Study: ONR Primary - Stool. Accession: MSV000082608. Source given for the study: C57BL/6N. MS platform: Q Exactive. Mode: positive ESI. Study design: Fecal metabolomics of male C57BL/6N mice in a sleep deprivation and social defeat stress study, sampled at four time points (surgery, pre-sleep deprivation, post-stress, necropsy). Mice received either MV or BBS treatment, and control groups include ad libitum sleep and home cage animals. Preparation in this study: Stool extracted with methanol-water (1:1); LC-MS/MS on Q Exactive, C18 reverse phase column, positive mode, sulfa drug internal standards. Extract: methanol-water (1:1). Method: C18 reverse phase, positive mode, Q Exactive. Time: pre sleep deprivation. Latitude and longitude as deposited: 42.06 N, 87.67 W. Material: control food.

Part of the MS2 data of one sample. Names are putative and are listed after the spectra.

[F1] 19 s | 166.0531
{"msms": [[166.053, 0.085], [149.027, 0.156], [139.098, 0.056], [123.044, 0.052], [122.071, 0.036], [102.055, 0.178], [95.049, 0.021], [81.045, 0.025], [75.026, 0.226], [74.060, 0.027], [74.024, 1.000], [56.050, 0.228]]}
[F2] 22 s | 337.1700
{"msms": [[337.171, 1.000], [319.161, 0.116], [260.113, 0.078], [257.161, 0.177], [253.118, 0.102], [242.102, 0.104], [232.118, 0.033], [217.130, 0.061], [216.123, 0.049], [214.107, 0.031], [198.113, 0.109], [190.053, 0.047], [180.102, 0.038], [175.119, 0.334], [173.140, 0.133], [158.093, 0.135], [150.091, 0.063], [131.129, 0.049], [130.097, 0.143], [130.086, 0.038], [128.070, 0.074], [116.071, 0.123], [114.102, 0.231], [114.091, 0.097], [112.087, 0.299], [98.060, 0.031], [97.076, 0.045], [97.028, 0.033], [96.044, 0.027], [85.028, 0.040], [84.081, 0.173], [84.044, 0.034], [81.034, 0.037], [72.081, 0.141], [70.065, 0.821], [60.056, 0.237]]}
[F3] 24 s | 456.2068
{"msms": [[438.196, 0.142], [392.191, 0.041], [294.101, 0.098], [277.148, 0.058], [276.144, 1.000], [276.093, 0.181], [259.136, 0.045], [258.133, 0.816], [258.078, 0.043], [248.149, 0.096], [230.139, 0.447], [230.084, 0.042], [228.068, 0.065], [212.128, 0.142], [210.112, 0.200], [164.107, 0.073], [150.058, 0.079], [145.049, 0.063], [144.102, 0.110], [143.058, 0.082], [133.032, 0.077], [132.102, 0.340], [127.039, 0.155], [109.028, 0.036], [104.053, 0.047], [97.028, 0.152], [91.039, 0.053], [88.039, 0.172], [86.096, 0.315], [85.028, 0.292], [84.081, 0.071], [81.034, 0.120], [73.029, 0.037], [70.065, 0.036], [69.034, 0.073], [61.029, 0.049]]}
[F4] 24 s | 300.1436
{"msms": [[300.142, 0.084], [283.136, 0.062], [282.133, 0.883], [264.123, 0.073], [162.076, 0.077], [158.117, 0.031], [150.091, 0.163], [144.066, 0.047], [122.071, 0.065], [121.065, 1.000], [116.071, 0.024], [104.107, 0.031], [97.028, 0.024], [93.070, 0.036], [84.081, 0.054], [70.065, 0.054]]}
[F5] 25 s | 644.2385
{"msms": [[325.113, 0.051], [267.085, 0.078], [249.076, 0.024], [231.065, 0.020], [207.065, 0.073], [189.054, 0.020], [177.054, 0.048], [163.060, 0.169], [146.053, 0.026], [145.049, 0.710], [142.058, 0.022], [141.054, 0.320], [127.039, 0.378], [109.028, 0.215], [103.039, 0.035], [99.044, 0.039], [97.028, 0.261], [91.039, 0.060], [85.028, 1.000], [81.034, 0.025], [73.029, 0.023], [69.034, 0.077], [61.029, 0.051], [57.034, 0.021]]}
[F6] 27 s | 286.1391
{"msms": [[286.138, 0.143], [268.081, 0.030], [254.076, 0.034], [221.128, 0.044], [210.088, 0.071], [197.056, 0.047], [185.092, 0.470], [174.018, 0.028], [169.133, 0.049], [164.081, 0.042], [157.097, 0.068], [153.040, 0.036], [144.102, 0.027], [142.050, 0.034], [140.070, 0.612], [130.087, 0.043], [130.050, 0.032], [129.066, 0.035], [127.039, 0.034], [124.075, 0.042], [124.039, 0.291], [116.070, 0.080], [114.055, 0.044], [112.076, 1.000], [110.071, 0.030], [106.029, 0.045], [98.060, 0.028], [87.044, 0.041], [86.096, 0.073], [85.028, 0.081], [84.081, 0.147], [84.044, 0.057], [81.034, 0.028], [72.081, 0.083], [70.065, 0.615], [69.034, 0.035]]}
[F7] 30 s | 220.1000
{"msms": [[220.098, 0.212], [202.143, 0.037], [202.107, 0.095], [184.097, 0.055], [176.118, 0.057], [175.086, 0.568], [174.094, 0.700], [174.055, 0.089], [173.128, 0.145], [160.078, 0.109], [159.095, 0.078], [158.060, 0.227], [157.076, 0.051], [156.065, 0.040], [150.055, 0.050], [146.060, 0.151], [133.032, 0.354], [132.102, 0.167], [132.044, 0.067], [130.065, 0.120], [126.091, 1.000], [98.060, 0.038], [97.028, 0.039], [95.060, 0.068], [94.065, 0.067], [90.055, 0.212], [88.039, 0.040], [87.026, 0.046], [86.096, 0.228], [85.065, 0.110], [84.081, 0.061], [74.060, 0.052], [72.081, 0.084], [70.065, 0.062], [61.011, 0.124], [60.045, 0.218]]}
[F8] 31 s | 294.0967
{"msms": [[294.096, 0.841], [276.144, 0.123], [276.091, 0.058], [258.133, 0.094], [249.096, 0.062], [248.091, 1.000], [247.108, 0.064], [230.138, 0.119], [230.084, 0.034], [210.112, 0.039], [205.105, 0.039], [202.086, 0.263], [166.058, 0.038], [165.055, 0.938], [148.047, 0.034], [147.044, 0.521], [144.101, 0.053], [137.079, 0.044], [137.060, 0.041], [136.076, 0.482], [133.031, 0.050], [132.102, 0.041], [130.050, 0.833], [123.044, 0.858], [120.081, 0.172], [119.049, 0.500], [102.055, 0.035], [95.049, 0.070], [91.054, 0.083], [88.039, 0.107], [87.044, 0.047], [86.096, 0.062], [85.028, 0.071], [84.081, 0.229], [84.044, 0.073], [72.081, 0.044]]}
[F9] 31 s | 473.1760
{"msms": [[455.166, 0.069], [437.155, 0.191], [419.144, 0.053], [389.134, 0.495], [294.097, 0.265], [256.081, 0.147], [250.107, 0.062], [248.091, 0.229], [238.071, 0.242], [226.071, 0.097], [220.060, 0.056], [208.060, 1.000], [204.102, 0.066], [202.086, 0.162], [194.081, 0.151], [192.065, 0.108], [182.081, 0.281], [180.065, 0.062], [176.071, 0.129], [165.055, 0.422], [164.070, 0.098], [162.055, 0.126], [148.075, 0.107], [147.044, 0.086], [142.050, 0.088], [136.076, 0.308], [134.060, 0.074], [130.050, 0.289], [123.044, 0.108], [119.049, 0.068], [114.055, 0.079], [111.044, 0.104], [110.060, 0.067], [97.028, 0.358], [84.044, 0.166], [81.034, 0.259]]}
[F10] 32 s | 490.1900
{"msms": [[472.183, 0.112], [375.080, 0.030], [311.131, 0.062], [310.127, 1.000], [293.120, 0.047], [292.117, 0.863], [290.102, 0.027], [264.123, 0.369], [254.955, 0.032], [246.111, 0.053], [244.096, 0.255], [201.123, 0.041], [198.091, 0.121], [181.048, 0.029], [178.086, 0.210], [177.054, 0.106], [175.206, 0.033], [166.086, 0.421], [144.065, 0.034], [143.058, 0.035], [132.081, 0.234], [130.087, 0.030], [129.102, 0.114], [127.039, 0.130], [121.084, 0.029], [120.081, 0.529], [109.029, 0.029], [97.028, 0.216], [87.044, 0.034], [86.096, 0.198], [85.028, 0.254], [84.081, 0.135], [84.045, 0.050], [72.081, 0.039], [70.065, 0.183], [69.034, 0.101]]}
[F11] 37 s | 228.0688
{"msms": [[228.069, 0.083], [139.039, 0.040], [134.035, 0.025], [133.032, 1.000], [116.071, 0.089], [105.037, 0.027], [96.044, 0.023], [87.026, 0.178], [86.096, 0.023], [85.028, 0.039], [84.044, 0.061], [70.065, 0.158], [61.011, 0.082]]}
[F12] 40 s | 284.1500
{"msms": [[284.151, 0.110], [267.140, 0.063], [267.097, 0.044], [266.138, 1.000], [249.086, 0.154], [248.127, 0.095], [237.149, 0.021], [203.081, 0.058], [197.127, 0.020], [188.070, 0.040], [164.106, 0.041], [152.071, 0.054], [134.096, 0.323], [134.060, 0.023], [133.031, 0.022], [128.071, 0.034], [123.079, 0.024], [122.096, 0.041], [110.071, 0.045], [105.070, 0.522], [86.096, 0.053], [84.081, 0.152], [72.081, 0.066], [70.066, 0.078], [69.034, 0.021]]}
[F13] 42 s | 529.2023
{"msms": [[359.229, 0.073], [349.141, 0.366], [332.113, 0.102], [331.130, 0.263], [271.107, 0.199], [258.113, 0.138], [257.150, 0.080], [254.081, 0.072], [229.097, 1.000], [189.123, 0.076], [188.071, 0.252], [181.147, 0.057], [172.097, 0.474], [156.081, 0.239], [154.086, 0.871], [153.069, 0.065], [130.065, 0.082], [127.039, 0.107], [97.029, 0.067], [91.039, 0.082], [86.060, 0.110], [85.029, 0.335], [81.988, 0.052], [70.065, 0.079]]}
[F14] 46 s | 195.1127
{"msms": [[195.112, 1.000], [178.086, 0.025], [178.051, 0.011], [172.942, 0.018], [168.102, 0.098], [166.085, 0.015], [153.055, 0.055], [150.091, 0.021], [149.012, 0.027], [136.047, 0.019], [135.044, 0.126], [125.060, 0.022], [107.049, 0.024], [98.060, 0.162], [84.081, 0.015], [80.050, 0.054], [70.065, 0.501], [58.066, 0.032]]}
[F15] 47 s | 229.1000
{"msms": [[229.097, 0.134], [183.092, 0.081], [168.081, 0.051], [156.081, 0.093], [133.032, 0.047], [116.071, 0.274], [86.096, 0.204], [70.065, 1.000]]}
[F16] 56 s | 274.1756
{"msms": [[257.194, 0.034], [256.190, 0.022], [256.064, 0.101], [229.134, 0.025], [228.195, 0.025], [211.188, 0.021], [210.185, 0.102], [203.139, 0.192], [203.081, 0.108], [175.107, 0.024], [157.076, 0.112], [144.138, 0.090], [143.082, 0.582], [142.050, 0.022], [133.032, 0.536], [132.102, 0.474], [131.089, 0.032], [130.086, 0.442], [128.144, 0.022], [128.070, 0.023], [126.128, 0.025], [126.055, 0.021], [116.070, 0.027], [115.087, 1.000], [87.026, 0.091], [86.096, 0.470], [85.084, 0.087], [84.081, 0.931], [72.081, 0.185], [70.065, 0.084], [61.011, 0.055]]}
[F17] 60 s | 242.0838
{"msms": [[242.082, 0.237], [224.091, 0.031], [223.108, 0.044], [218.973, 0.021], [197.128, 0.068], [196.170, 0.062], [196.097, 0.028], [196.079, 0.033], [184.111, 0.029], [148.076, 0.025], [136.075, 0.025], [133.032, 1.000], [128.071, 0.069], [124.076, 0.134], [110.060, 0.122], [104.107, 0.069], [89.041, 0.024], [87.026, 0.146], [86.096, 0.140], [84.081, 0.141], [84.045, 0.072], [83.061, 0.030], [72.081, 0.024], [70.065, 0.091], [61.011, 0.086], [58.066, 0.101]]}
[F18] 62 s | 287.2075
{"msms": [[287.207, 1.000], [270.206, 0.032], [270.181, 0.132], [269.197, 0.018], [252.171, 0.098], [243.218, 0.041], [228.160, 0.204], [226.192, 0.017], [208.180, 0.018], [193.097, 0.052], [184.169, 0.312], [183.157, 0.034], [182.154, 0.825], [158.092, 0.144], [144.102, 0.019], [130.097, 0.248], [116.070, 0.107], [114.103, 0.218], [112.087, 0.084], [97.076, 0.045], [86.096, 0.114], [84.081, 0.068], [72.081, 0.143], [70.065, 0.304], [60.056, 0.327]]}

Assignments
F1 (166.0531): Neutral formula C5H11NO3S ([M+H]+); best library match Methionine sulfoxide, SMILES CS(=O)CCC(N)C(=O)O.
Peak assignments: 56.050 C3H6N+ | 74.024 C2H4NO2+ loss of C3H8OS | 74.060 C3H8NO+ loss of C2H4O2S | 102.055 C4H8NO2+ (piece *CCC(N)C(=O)O) | 149.027 C5H9O3S+ loss of NH3 | 166.053 precursor
F2 (337.1700): Ion C12H25N4O7+, likely [M+H]+ of C12H24N4O7; structure open. (p = 0.99).
Candidates for C12H24N4O7 [M+H]+, with the chance of each: N2-Fructopyranosylarginine, N=C(N)NCCCC(NCC1(O)OCC(O)C(O)C1O)C(=O)O: 22% | NC(N)=NCCCC(NCC(=O)C(O)C(O)C(O)CO)C(=O)O: 9% | NC(N)=NCCCC(NC1C(O)OC(CO)C(O)C1O)C(=O)O: 5% | not listed: 64%
Peak assignments: 70.065 C4H8N+ | 72.081 C4H10N+ | 81.034 C5H5O+ | 84.044 C4H6NO+ | 84.081 C5H10N+ | 85.028 C4H5O2+ | 97.028 C5H5O2+ | 97.076 C5H9N2+ | 112.087 C5H10N3+ | 114.102 C5H12N3+ | 116.071 C5H10NO2+ | 128.070 C6H10NO2+ | 130.086 C6H12NO2+ | 130.097 C5H12N3O+ | 131.129 C5H15N4+ | 150.091 C9H12NO+ | 158.093 C6H12N3O2+ | 173.140 C7H17N4O+ | 175.119 C6H15N4O2+ | 180.102 C10H14NO2+ | 198.113 C10H16NO3+ | 216.123 C10H18NO4+ | 217.130 C8H17N4O3+ | 242.102 C11H16NO5+ loss of CH9N3O2 | 257.161 C11H21N4O3+ loss of CH4O4 | 260.113 C11H18NO6+ loss of CH7N3O | 319.161 C12H23N4O6+ loss of H2O | 337.171 precursor
F3 (456.2068): Composition C18H34NO12+; not identified further.
Peak assignments: 61.029 C2H5O2+ | 69.034 C4H5O+ | 81.034 C5H5O+ | 84.081 C5H10N+ | 85.028 C4H5O2+ | 86.096 C5H12N+ | 88.039 C3H6NO2+ | 91.039 C3H7O3+ | 97.028 C5H5O2+ | 127.039 C6H7O3+ | 132.102 C6H14NO2+ | 144.102 C7H14NO2+ | 145.049 C6H9O4+ | 164.107 C10H14NO+ | 210.112 C11H16NO3+ | 212.128 C11H18NO3+ | 230.139 C11H20NO4+ | 248.149 C11H22NO5+ | 258.133 C12H20NO5+ | 276.093 C7H18NO10+ | 276.144 C12H22NO6+ | 392.191 C17H30NO9+ loss of CH2O2 + H2O | 438.196 C18H32NO11+ loss of H2O
F4 (300.1436): Ion C14H22NO6+, likely [M+H]+ of C14H21NO6; structure open. (p = 0.97).
Candidates for C14H21NO6 [M+H]+, with the chance of each: OCC1OC(O)(CNCCc2ccc(O)cc2)C(O)C1O (in silico): 7% | O=C(CNCCc1ccc(O)cc1)C(O)C(O)C(O)CO (in silico): 7% | not listed: 86%
Peak assignments: 70.065 C4H8N+ | 84.081 C5H10N+ | 121.065 C8H9O+ | 144.066 C6H10NO3+ | 150.091 C9H12NO+ | 162.076 C6H12NO4+ | 264.123 C14H18NO4+ loss of 2 H2O | 282.133 C14H20NO5+ loss of H2O | 300.142 precursor
F5 (644.2385): Composition C25H42NO18+; not identified further.
Peak assignments: 61.029 C2H5O2+ | 69.034 C4H5O+ | 85.028 C4H5O2+ | 91.039 C3H7O3+ | 97.028 C5H5O2+ | 109.028 C6H5O2+ | 127.039 C6H7O3+ | 141.054 C7H9O3+ | 145.049 C6H9O4+ | 163.060 C6H11O5+ | 177.054 C10H9O3+ | 207.065 C11H11O4+ | 267.085 C13H15O6+ | 325.113 C12H21O10+
F6 (286.1391): Ion C12H20N3O5+, likely [M+H]+ of C12H19N3O5; structure open.
Peak assignments: 70.065 C4H8N+ | 72.081 C4H10N+ | 84.044 C4H6NO+ | 84.081 C5H10N+ | 85.028 C4H5O2+ | 86.096 C5H12N+ | 87.044 C4H7O2+ | 106.029 C6H4NO+ | 112.076 C6H10NO+ | 114.055 C5H8NO2+ | 116.070 C5H10NO2+ | 124.039 C6H6NO2+ | 124.075 C7H10NO+ | 130.087 C6H12NO2+ | 140.070 C7H10NO2+ | 157.097 C7H13N2O2+ | 164.081 C8H10N3O+ | 169.133 C9H17N2O+ | 185.092 C8H13N2O3+ | 197.056 C8H9N2O4+ loss of C4H11NO | 210.088 C9H12N3O3+ loss of C3H8O2 | 286.138 precursor
F7 (220.1000): Ion C9H18NO3S+, likely [M+H]+ of C9H17NO3S; structure open. Class: Carboxylic acids and derivatives. (p = 0.99).
Peak assignments: 60.045 C2H6NO+ | 61.011 C2H5S+ | 70.065 C4H8N+ | 72.081 C4H10N+ | 74.060 C3H8NO+ | 84.081 C5H10N+ | 85.065 C5H9O+ | 86.096 C5H12N+ | 87.026 C4H7S+ | 90.055 C3H8NO2+ | 94.065 C6H8N+ | 126.091 C7H12NO+ loss of C2H6O2S | 130.065 C9H8N+ loss of H10O3S | 132.102 C6H14NO2+ loss of C3H4OS | 133.032 C5H9O2S+ loss of C4H9NO | 174.094 C8H16NOS+ loss of CH2O2 | 184.097 C9H14NO3+ loss of H4S | 220.098 precursor
F8 (294.0967): Composition C14H16NO6+; not identified further. Class: Carboxylic acids and derivatives. May be an in-source fragment of F9.
Peak assignments: 72.081 C4H10N+ | 84.044 C4H6NO+ | 84.081 C5H10N+ | 85.028 C4H5O2+ | 87.044 C4H7O2+ | 88.039 C3H6NO2+ | 91.054 C7H7+ | 95.049 C6H7O+ | 119.049 C8H7O+ | 120.081 C8H10N+ | 123.044 C7H7O2+ | 130.050 C5H8NO3+ | 136.076 C8H10NO+ | 137.060 C8H9O2+ | 147.044 C9H7O2+ | 165.055 C9H9O3+ | 202.086 C12H12NO2+ loss of C2H4O4 | 248.091 C13H14NO4+ loss of CH2O2 | 294.096 precursor
F9 (473.1760): Ion C20H29N2O11+, likely [M+H]+ of C20H28N2O11; structure open. Class: Carboxylic acids and derivatives. (p = 0.99).
Candidates for C20H28N2O11 [M+H]+, with the chance of each: O=C(CCC(NCC(=O)C(O)C(O)C(O)CO)C(=O)O)NC(Cc1ccc(O)cc1)C(=O)O (in silico): 12% | not listed: 88%
Peak assignments: 81.034 C5H5O+ | 84.044 C4H6NO+ | 97.028 C5H5O2+ | 110.060 C6H8NO+ | 111.044 C6H7O2+ | 114.055 C5H8NO2+ | 119.049 C8H7O+ | 123.044 C7H7O2+ | 130.050 C5H8NO3+ | 134.060 C8H8NO+ | 136.076 C8H10NO+ | 142.050 C6H8NO3+ | 147.044 C9H7O2+ | 148.075 C9H10NO+ | 162.055 C9H8NO2+ | 164.070 C9H10NO2+ | 165.055 C9H9O3+ | 176.071 C10H10NO2+ | 180.065 C9H10NO3+ | 182.081 C9H12NO3+ | 192.065 C10H10NO3+ | 194.081 C10H12NO3+ | 202.086 C12H12NO2+ | 204.102 C12H14NO2+ | 208.060 C10H10NO4+ | 220.060 C11H10NO4+ | 226.071 C10H12NO5+ | 238.071 C11H12NO5+ | 248.091 C13H14NO4+ | 250.107 C13H16NO4+ | 256.081 C11H14NO6+ | 294.097 C14H16NO6+ | 389.134 C19H21N2O7+ loss of CH8O4 | 419.144 C20H23N2O8+ loss of 3 H2O | 437.155 C20H25N2O9+ loss of 2 H2O | 455.166 C20H27N2O10+ loss of H2O
F10 (490.1900): Ion C21H32NO12+, likely [M+H]+ of C21H31NO12; structure open.
Candidates for C21H31NO12 [M+H]+, with the chance of each: O=C(O)C(Cc1ccccc1)NCC1(O)OCC(O)C(OC2OC(CO)C(O)C(O)C2O)C1O: 19% | O=C(O)C(Cc1ccccc1)NCC1(O)OC(CO)C(OC2OC(CO)C(O)C(O)C2O)C1O (in silico): 5% | not listed: 76%
Peak assignments: 69.034 C4H5O+ | 70.065 C4H8N+ | 84.045 C4H6NO+ | 84.081 C5H10N+ | 85.028 C4H5O2+ | 86.096 C5H12N+ | 97.028 C5H5O2+ | 120.081 C8H10N+ | 127.039 C6H7O3+ | 132.081 C9H10N+ | 166.086 C9H12NO2+ | 177.054 C10H9O3+ | 178.086 C10H12NO2+ | 198.091 C13H12NO+ | 244.096 C14H14NO3+ | 264.123 C14H18NO4+ | 292.117 C15H18NO5+ | 310.127 C15H20NO6+
F11 (228.0688): Best ion formula, uncertain: C10H14NO3S+. (p = 0.70).
Candidates for C10H14NO3S [M]+, with the chance of each: CSCCC(C(=O)O)[n+]1cccc(O)c1 (in silico): 17% | not listed: 83%
Peak assignments: 61.011 C2H5S+ | 70.065 C4H8N+ | 84.044 C4H6NO+ | 87.026 C4H7S+ | 116.071 C5H10NO2+ | 133.032 C5H9O2S+ loss of C5H5NO | 139.039 C7H7O3+ loss of C3H7NS | 228.069 precursor
F12 (284.1500): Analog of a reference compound (OCC(O)C(O)C(O)C(CO)NCCc1ccccc1); mass difference -2.0157, -H2. Ion C14H22NO5+, neutral C14H21NO5. The formula is firmer than the structure.
Peak assignments: 105.070 C8H9+ | 122.096 C8H12N+ | 134.096 C9H12N+ | 164.106 C10H14NO+ | 248.127 C14H18NO3+ loss of 2 H2O | 266.138 C14H20NO4+ loss of H2O | 284.151 precursor
F13 (529.2023): Ion C23H33N2O12+, likely [M+H]+ of C23H32N2O12; structure open. (p = 0.97).
Peak assignments: 70.065 C4H8N+ | 85.029 C4H5O2+ | 86.060 C4H8NO+ | 91.039 C3H7O3+ | 97.029 C5H5O2+ | 127.039 C6H7O3+ | 130.065 C9H8N+ | 153.069 C12H9+ | 154.086 C8H12NO2+ | 156.081 C11H10N+ | 172.097 C8H14NO3+ | 188.071 C11H10NO2+ | 189.123 C8H17N2O3+ | 229.097 C13H13N2O2+ | 254.081 C15H12NO3+ | 257.150 C12H21N2O4+ | 258.113 C15H16NO3+ | 271.107 C15H15N2O3+ | 332.113 C17H18NO6+
F14 (195.1127): Composition C10H15N2O2+; not identified further.
Peak assignments: 58.066 C3H8N+ | 70.065 C4H8N+ | 80.050 C5H6N+ | 98.060 C5H8NO+ loss of C5H7NO | 107.049 C7H7O+ loss of C3H8N2O | 125.060 C7H9O2+ loss of C3H6N2 | 135.044 C8H7O2+ loss of C2H8N2 | 150.091 C9H12NO+ loss of CH3NO | 168.102 C9H14NO2+ loss of HCN | 178.086 C10H12NO2+ loss of NH3 | 195.112 precursor
F15 (229.1000): Best ion formula, uncertain: C10H17N2O2S+. This ion alone may not settle the call.
Peak assignments: 70.065 C4H8N+ | 86.096 C5H12N+ | 116.071 C5H10NO2+ | 133.032 C5H9O2S+ loss of C5H8N2
F16 (274.1756): Ion C12H24N3O4+, likely [M+H]+ of C12H23N3O4; structure open.
Candidates for C12H23N3O4 [M+H]+, with the chance of each: Ala-Ala-Leu, CC(C)CC(NC(=O)C(C)NC(=O)C(C)N)C(=O)O: 7% | Ala-Ala-Ile, CCC(C)C(NC(=O)C(C)NC(=O)C(C)N)C(=O)O: 3% | not listed: 90%
Peak assignments: 70.065 C4H8N+ | 72.081 C4H10N+ | 84.081 C5H10N+ | 86.096 C5H12N+ | 115.087 C5H11N2O+ | 130.086 C6H12NO2+ | 132.102 C6H14NO2+ | 143.082 C6H11N2O2+ | 144.138 C8H18NO+ | 157.076 C10H9N2+ | 203.139 C9H19N2O3+ loss of C3H5NO
F17 (242.0838): Ion C11H16NO3S+, likely [M+H]+ of C11H15NO3S; structure open.
Candidates for C11H15NO3S [M+H]+, with the chance of each: CSCCC(Nc1ccc(O)cc1)C(=O)O (in silico): 21% | not listed: 79%
Peak assignments: 58.066 C3H8N+ | 61.011 C2H5S+ | 70.065 C4H8N+ | 84.045 C4H6NO+ | 84.081 C5H10N+ | 86.096 C5H12N+ | 87.026 C4H7S+ | 110.060 C6H8NO+ | 124.076 C7H10NO+ | 128.071 C6H10NO2+ | 133.032 C5H9O2S+ | 242.082 precursor
F18 (287.2075): Ion C13H27N4O3+, likely [M+H]+ of C13H26N4O3; structure open. Class: Carboxylic acids and derivatives.
Peak assignments: 70.065 C4H8N+ | 72.081 C4H10N+ | 84.081 C5H10N+ | 86.096 C5H12N+ | 97.076 C5H9N2+ | 112.087 C5H10N3+ | 114.103 C5H12N3+ | 116.070 C5H10NO2+ | 130.097 C5H12N3O+ | 158.092 C6H12N3O2+ | 182.154 C11H20NO+ | 184.169 C11H22NO+ | 228.160 C12H22NO3+ loss of CH5N3 | 243.218 C12H27N4O+ loss of CO2 | 252.171 C13H22N3O2+ loss of H2O + NH3 | 270.181 C13H24N3O3+ loss of NH3 | 287.207 precursor
